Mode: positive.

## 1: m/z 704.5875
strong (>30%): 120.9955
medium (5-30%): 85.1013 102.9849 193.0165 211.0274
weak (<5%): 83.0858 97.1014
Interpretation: No annotation. tR 1305 s.

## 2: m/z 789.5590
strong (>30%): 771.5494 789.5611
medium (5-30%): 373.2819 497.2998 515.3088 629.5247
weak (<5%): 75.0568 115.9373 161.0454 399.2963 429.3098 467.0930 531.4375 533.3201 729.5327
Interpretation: Unknown. tR 1306 s.

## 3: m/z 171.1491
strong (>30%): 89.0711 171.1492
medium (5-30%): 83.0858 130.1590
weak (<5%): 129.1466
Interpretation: C9H19N2O+; most likely C9H18N2O as [M+H]+. No structure assigned. Confidence 0.94. tR 1316 s.
Assigned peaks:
171.1492: precursor
89.0711: C3H9N2O+ (C6H10 lost)
83.0858: C6H11+ (C3H8N2O lost)

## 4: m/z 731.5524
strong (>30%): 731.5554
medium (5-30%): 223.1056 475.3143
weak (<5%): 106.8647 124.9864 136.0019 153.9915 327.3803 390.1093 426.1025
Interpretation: No annotation. tR 1318 s.

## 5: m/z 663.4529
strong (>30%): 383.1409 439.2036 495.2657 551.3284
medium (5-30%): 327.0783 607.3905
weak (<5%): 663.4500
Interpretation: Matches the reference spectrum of Tris(2,4-di-tert-butylphenyl)phosphate. Formula C42H63O4P, ion [M+H]+, structure CC(C)(C)c1ccc(OP(=O)(Oc2ccc(C(C)(C)C)cc2C(C)(C)C)Oc2ccc(C(C)(C)C)cc2C(C)(C)C)c(C(C)(C)C)c1. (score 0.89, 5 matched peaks). tR 1319 s.
Assigned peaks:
663.4500: precursor
607.3905: C38H56O4P+ (C4H8 lost)
551.3284: C34H48O4P+ (C8H16 lost)
495.2657: C30H40O4P+ (C12H24 lost)
439.2036: C26H32O4P+
383.1409: C22H24O4P+

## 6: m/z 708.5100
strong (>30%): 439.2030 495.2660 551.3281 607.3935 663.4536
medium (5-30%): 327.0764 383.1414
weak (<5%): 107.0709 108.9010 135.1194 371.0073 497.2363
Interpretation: Unknown. tR 1320 s.

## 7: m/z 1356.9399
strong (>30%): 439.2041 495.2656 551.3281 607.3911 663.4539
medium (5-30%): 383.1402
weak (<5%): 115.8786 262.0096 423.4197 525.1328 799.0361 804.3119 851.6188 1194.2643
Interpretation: Not annotated. tR 1326 s.

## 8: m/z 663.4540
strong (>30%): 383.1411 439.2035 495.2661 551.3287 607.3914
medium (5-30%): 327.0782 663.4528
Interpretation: Neutral formula C42H63O4P ([M+H]+); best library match Tris(2,4-di-tert-butylphenyl)phosphate, SMILES CC(C)(C)c1ccc(OP(=O)(Oc2ccc(C(C)(C)C)cc2C(C)(C)C)Oc2ccc(C(C)(C)C)cc2C(C)(C)C)c(C(C)(C)C)c1. Compound class: Organic acids and derivatives / Organic phosphoric acids and derivatives. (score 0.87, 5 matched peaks) Possibly an in-source product of scan 7. tR 1329 s.
Assigned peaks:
663.4528: precursor
607.3914: C38H56O4P+ (C4H8 lost)
551.3287: C34H48O4P+ (C8H16 lost)
495.2661: C30H40O4P+ (C12H24 lost)
439.2035: C26H32O4P+
383.1411: C22H24O4P+

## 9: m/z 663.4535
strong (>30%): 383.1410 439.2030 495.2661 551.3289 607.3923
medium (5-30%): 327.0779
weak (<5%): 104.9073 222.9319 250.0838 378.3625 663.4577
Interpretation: Level 2: Tris(2,4-di-tert-butylphenyl)phosphate | C42H63O4P | [M+H]+ | CC(C)(C)c1ccc(OP(=O)(Oc2ccc(C(C)(C)C)cc2C(C)(C)C)Oc2ccc(C(C)(C)C)cc2C(C)(C)C)c(C(C)(C)C)c1. Compound class: Organic acids and derivatives > Organic phosphoric acids and derivatives. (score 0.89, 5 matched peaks). tR 1334 s.
Assigned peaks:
663.4577: precursor
607.3923: C38H56O4P+ (C4H8 lost)
551.3289: C34H48O4P+ (C8H16 lost)
495.2661: C30H40O4P+ (C12H24 lost)
439.2030: C26H32O4P+
383.1410: C22H24O4P+

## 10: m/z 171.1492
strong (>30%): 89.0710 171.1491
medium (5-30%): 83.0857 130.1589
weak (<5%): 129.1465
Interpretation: C9H19N2O+; most likely C9H18N2O as [M+H]+. No structure assigned. Confidence 0.94. tR 1339 s.
Possible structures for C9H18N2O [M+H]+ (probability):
3-Cyclohexyl-1,1-dimethylurea, CN(C)C(=O)NC1CCCCC1 0.10
not listed 0.90
Assigned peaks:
171.1491: precursor
89.0710: C3H9N2O+ (C6H10 lost)
83.0857: C6H11+ (C3H8N2O lost)

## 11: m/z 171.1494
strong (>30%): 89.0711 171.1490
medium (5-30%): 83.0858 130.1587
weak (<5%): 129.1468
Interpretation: C9H19N2O+; most likely C9H18N2O as [M+H]+. No structure assigned. Confidence 0.96. tR 1344 s.
Assigned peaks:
171.1490: precursor
89.0711: C3H9N2O+ (C6H10 lost)
83.0858: C6H11+ (C3H8N2O lost)

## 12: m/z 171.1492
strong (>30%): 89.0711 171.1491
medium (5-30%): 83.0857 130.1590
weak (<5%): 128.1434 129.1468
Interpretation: C9H19N2O+; most likely C9H18N2O as [M+H]+. No structure assigned. Confidence 0.96. tR 1349 s.
Assigned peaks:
171.1491: precursor
89.0711: C3H9N2O+ (C6H10 lost)
83.0857: C6H11+ (C3H8N2O lost)

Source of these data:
Source: Serratia plymuthica
Instrument: Q-Exactive
Preparation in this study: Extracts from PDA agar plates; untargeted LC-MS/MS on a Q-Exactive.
Medium: PDA agar
Treatment: monoculture
Data set: Fusarium - Serratia Interaction
